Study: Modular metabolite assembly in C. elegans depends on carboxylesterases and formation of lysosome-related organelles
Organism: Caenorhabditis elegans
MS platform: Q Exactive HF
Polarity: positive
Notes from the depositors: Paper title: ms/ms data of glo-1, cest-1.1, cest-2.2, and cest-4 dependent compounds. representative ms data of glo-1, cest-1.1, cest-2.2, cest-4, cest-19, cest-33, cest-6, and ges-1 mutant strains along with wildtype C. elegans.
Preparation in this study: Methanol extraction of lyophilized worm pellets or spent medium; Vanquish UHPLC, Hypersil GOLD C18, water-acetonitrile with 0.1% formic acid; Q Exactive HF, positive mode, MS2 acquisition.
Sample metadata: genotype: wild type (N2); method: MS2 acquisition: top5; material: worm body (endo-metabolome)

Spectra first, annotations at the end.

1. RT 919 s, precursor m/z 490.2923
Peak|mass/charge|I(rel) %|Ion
1|55.0550|7|C4H7+
2|57.0343|9|C3H5O+
3|67.0549|29|C5H7+
4|69.0706|10|C5H9+
5|79.0548|11|C6H7+
6|81.0705|37|C6H9+
7|83.0861|6|C6H11+
8|86.0970|5|C5H12N+
9|91.0547|4|C7H7+
10|93.0703|20|C7H9+
11|95.0859|32|C7H11+
12|97.1017|5|C7H13+
13|105.0702|5|C8H9+
14|107.0859|12|C8H11+
15|109.1015|14|C8H13+
16|117.0705|3|
17|119.0856|4|C9H11+
18|121.1015|9|C9H13+
19|123.1172|5|C9H15+
20|131.0857|3|
21|133.1012|6|C10H13+
22|135.1172|7|C10H15+
23|145.1016|3|
24|149.1327|8|C11H17+
25|163.1484|3|
26|184.0732|13|C5H15NO4P+
27|318.2780|3|
28|349.2736|100|
2. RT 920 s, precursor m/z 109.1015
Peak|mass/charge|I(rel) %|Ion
1|55.0550|7|C4H7+
2|65.0393|3|
3|67.0549|98|C5H7+
4|67.9354|6|
5|69.0705|4|
6|74.9983|5|
7|79.0548|6|C6H7+
8|81.0705|33|C6H9+
9|86.0069|9|
10|87.0046|5|
11|91.0548|3|
12|107.0858|3|
13|109.1015|100|C8H13+ precursor
3. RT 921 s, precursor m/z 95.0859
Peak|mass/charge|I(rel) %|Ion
1|55.0550|22|C4H7+
2|65.0392|3|
3|67.0549|80|C5H7+
4|72.0285|3|
5|93.0703|13|
6|95.0860|100|C7H11+ precursor
4. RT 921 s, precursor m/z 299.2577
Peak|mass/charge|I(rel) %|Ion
1|55.0550|4|C4H7+
2|57.0342|12|C3H5O+
3|57.0706|45|C4H9+
4|67.0550|7|C5H7+
5|69.0705|16|C5H9+
6|71.0861|34|C5H11+
7|81.0704|18|C6H9+
8|83.0861|13|C6H11+
9|85.1017|20|C6H13+
10|95.0860|28|C7H11+
11|97.1015|9|C7H13+
12|103.0759|1|
13|109.1015|14|C8H13+
14|111.1171|6|C8H15+
15|123.1169|7|C9H15+
16|125.1324|2|C9H17+
17|137.1324|4|C10H17+
18|151.1484|2|C11H19+
19|240.2683|8|
20|243.2315|4|
21|299.2579|100|C18H35O3+ precursor
5. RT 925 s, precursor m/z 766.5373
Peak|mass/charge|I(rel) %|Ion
1|57.0706|30|C4H9+
2|67.0549|19|C5H7+
3|69.0705|9|C5H9+
4|71.0862|25|C5H11+
5|79.0547|12|C6H7+
6|81.0705|21|C6H9+
7|83.0861|12|C6H11+
8|85.1015|23|C6H13+
9|86.0970|7|C5H12N+
10|91.0547|25|C7H7+
11|93.0702|20|C7H9+
12|95.0858|43|C7H11+
13|97.1017|17|C7H13+
14|105.0702|12|C8H9+
15|107.0856|6|C8H11+
16|109.1015|20|C8H13+
17|111.1171|6|C8H15+
18|117.0700|16|C9H9+
19|119.0858|18|C9H11+
20|121.1014|9|C9H13+
21|131.0853|19|C10H11+
22|133.1015|8|C10H13+
23|145.1010|9|C11H13+
24|159.1167|7|C12H15+
25|184.0732|100|C5H15NO4P+
26|201.1645|7|C15H21+
27|341.3044|70|
28|625.5208|5|C41H69O4+
6. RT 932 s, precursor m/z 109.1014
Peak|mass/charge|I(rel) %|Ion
1|55.0549|8|C4H7+
2|67.0549|91|C5H7+
3|67.9356|5|
4|74.9983|3|
5|77.9993|3|
6|79.0548|8|C6H7+
7|81.0704|36|C6H9+
8|86.0070|11|
9|87.0045|10|
10|94.0417|3|
11|107.0856|3|
12|109.1015|100|C8H13+ precursor
7. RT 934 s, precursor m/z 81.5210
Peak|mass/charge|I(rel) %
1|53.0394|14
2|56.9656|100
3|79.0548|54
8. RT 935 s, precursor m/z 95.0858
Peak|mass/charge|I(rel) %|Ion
1|53.0393|3|
2|55.0550|19|C4H7+
3|65.0392|4|C5H5+
4|67.0549|69|C5H7+
5|72.0285|2|
6|92.0301|2|
7|93.0704|13|
8|95.0859|100|C7H11+ precursor
9. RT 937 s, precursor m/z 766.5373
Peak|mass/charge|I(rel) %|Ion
1|55.0550|10|C4H7+
2|57.0706|35|C4H9+
3|67.0549|28|C5H7+
4|69.0706|10|C5H9+
5|71.0862|37|C5H11+
6|79.0548|23|C6H7+
7|81.0704|36|C6H9+
8|83.0860|14|C6H11+
9|85.1017|23|C6H13+
10|91.0547|30|C7H7+
11|93.0704|26|C7H9+
12|95.0859|49|C7H11+
13|97.1016|17|C7H13+
14|105.0702|21|C8H9+
15|107.0860|13|C8H11+
16|109.1013|26|C8H13+
17|111.1172|11|C8H15+
18|117.0703|18|C9H9+
19|119.0855|20|C9H11+
20|121.1013|13|C9H13+
21|123.1168|10|C9H15+
22|131.0853|20|C10H11+
23|133.1012|12|C10H13+
24|145.1013|11|C11H13+
25|159.1171|11|C12H15+
26|184.0733|100|C5H15NO4P+
27|328.2635|9|
28|341.3052|73|C21H41O3+
10. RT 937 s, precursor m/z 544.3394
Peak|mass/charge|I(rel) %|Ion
1|60.0815|3|
2|86.0969|11|C5H12N+
3|104.1073|39|C5H14NO+
4|125.0000|3|
5|184.0733|100|C5H15NO4P+
11. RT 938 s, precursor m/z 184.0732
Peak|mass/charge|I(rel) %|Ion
1|60.0815|7|C3H10N+
2|86.0970|38|C5H12N+
3|115.9645|1|
4|125.0000|22|C2H6O4P+
5|184.0733|100|C5H15NO4P+ precursor
12. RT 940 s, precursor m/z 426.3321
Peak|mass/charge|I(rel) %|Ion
1|56.0502|5|C3H6N+
2|58.0658|5|C3H8N+
3|70.0658|11|C4H8N+
4|72.0813|5|C4H10N+
5|86.0970|5|C5H12N+
6|99.0557|5|C4H7N2O+
7|114.0552|17|C5H8NO2+
8|129.0660|22|C5H9N2O2+
9|140.0819|5|C6H10N3O+
10|141.0659|70|C6H9N2O2+
11|143.0815|100|C6H11N2O2+
12|145.0608|4|
13|145.0972|5|C6H13N2O2+
14|169.0606|11|C7H9N2O3+
15|171.0761|13|C7H11N2O3+
16|172.0717|19|C6H10N3O3+
17|184.0731|17|C7H10N3O3+
18|186.0873|43|C7H12N3O3+
19|187.0714|23|C7H11N2O4+
20|292.3000|4|C20H38N+
21|296.2942|9|
22|322.3106|7|C21H40NO+
23|363.3001|17|
24|365.3162|32|
25|391.2949|10|
26|408.3207|6|
27|409.3067|12|C23H41N2O4+
28|426.3333|22|C23H44N3O4+ precursor
13. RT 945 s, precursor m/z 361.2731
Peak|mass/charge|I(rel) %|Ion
1|55.0550|30|C4H7+
2|57.0342|24|C3H5O+
3|57.0707|12|C4H9+
4|67.0549|100|C5H7+
5|69.0706|44|C5H9+
6|79.0548|71|C6H7+
7|81.0704|92|C6H9+
8|83.0860|12|C6H11+
9|91.0547|86|C7H7+
10|93.0703|87|C7H9+
11|95.0860|80|C7H11+
12|97.0652|27|C6H9O+
13|105.0702|56|C8H9+
14|107.0859|41|C8H11+
15|109.1015|23|C8H13+
16|117.0700|24|C9H9+
17|119.0857|80|C9H11+
18|121.1013|25|C9H13+
19|123.0804|12|C8H11O+
20|129.0547|46|C6H9O3+
21|131.0855|35|C10H11+
22|133.1012|40|C10H13+
23|135.1168|13|C10H15+
24|145.1013|18|C11H13+
25|147.1169|16|C11H15+
26|157.1016|12|C12H13+
27|171.1165|15|C13H15+
28|203.1794|16|C15H23+
14. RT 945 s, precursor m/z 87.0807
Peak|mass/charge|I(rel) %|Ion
1|53.0029|8|
2|69.0705|100|C5H9+
3|72.9378|10|
4|77.9708|4|
5|87.0810|13|C5H11O+ precursor
15. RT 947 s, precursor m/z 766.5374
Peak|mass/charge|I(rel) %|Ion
1|55.0550|9|C4H7+
2|57.0706|40|C4H9+
3|67.0550|23|C5H7+
4|69.0705|12|C5H9+
5|71.0862|35|C5H11+
6|79.0549|22|C6H7+
7|81.0704|30|C6H9+
8|83.0860|16|C6H11+
9|85.1016|27|C6H13+
10|91.0547|28|C7H7+
11|93.0702|17|C7H9+
12|95.0860|51|C7H11+
13|97.1016|15|C7H13+
14|105.0704|12|C8H9+
15|107.0858|10|C8H11+
16|109.1014|26|C8H13+
17|117.0701|16|C9H9+
18|119.0856|20|C9H11+
19|121.1014|8|C9H13+
20|123.1169|10|C9H15+
21|131.0857|21|C10H11+
22|133.1011|9|C10H13+
23|145.1011|13|C11H13+
24|184.0733|100|C5H15NO4P+
25|201.1641|8|C15H21+
26|328.2625|10|
27|341.3050|67|C21H41O3+
28|625.5189|9|
16. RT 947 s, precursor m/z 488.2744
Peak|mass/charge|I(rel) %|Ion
1|69.0705|4|C5H9+
2|81.0703|5|C6H9+
3|83.0859|6|C6H11+
4|95.0858|6|C7H11+
5|97.1014|6|C7H13+
6|120.9663|74|
7|121.1017|4|
8|135.1169|5|C10H15+
9|145.9985|3|
10|164.0083|46|C2H8NNaO4P+
11|184.0734|13|
12|195.0028|5|C3H9NaO6P+
13|325.2735|100|C18H38NaO3+
14|347.2549|6|
15|445.2321|20|
17. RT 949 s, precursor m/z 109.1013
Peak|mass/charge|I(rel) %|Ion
1|55.0550|8|C4H7+
2|67.0549|98|C5H7+
3|67.9357|8|
4|69.0704|5|C5H9+
5|74.9981|8|
6|77.9993|4|
7|79.0547|9|C6H7+
8|81.0704|34|C6H9+
9|86.0069|11|
10|87.0045|10|
11|91.0547|4|
12|107.0858|4|
13|109.1015|100|C8H13+ precursor
18. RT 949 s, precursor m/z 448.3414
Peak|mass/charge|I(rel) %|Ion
1|60.0815|27|C3H10N+
2|67.0549|14|C5H7+
3|69.0706|4|C5H9+
4|79.0547|9|C6H7+
5|81.0704|19|C6H9+
6|85.0289|100|C4H5O2+
7|93.0703|16|C7H9+
8|95.0859|19|C7H11+
9|107.0859|11|C8H11+
10|109.1014|8|C8H13+
11|121.1013|13|C9H13+
12|135.1168|9|C10H15+
13|144.1018|7|C7H14NO2+
14|149.1325|6|
15|184.0734|4|
16|448.3423|20|C27H46NO4+ precursor
19. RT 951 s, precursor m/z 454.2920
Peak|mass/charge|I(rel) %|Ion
1|57.0342|4|C3H5O+
2|57.0706|12|C4H9+
3|69.0705|5|C5H9+
4|71.0861|10|C5H11+
5|81.0703|8|C6H9+
6|83.0860|8|C6H11+
7|85.1017|7|C6H13+
8|95.0859|12|C7H11+
9|97.1016|6|C7H13+
10|109.1015|10|C8H13+
11|123.1170|5|C9H15+
12|184.0735|3|
13|257.2473|8|
14|282.2787|4|
15|313.2736|100|
20. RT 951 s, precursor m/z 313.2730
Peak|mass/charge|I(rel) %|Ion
1|55.0549|8|C4H7+
2|57.0343|37|C3H5O+
3|57.0706|100|C4H9+
4|67.0549|13|C5H7+
5|69.0705|22|C5H9+
6|71.0862|76|C5H11+
7|81.0704|38|C6H9+
8|83.0861|39|C6H11+
9|85.1017|50|C6H13+
10|89.0601|6|
11|95.0860|59|C7H11+
12|97.1016|25|C7H13+
13|103.0756|6|C5H11O2+
14|109.1016|38|C8H13+
15|111.1173|6|C8H15+
16|123.1169|17|C9H15+
17|137.1322|5|C10H17+
18|151.1478|4|
19|257.2477|15|C16H33O2+
20|313.2736|72|C19H37O3+ precursor

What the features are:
1 (490.2923): The ion is best explained as C24H45NO7P+.
2 (109.1015): Ion formula C8H13+; adduct and structure open. Confidence 1.00.
3 (95.0859): Ion formula C7H11+; adduct and structure open.
Possible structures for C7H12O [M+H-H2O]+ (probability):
2E,4Z-Heptadien-1-ol, CCC=CC=CCO 13%
not listed 87%
4 (299.2577): Ion formula C18H35O3+; adduct and structure open. Class: Glycerolipids. Confidence 1.00.
5 (766.5373): Ion formula C43H77NO8P+; adduct and structure open. Class: Glycerophospholipids.
6 (109.1014): Ion formula C8H13+; adduct and structure open.
7 (81.5210): No confident match or formula.
8 (95.0858): Ion formula C7H11+; adduct and structure open. Possibly formed in the source. Confidence 1.00.
9 (766.5373): Ion formula C43H77NO8P+; adduct and structure open. Confidence 1.00.
10 (544.3394): Lipid: LPC 20:4 (C28H50NO7P, [M+H]+).
11 (184.0732): Ion formula C5H15NO4P+; adduct and structure open. Possibly formed in the source.
12 (426.3321): Best formula C23H43N3O4 as [M+H]+; not identified further.
13 (361.2731): Ion formula C23H37O3+; adduct and structure open. Confidence 1.00.
14 (87.0807): Ion formula C5H11O+; adduct and structure open.
Possible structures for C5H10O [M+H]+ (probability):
Cyclopentanol, OC1CCCC1 18%
2-methyl-3-buten-2-ol, C=CC(C)(C)O 5%
2-Methyltetrahydrofuran, CC1CCCO1 5%
3-Methyl-3-buten-2-ol, (R)-, C=C(C)C(C)O 3%
not listed 69%
15 (766.5374): Ion formula C43H77NO8P+; adduct and structure open. Confidence 1.00.
16 (488.2744): Ion formula C22H44NNaO7P+; adduct and structure open. Confidence 0.98.
17 (109.1013): Ion formula C8H13+; adduct and structure open. Possibly formed in the source. Confidence 1.00.
18 (448.3414): CAR 20:4, C27H45NO4, [M+H]+ (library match).
19 (454.2920): Lipid: LPE 16:0 (C21H44NO7P, [M+H]+).
20 (313.2730): Ion formula C19H37O3+; adduct and structure open. Possibly formed in the source. Confidence 1.00.
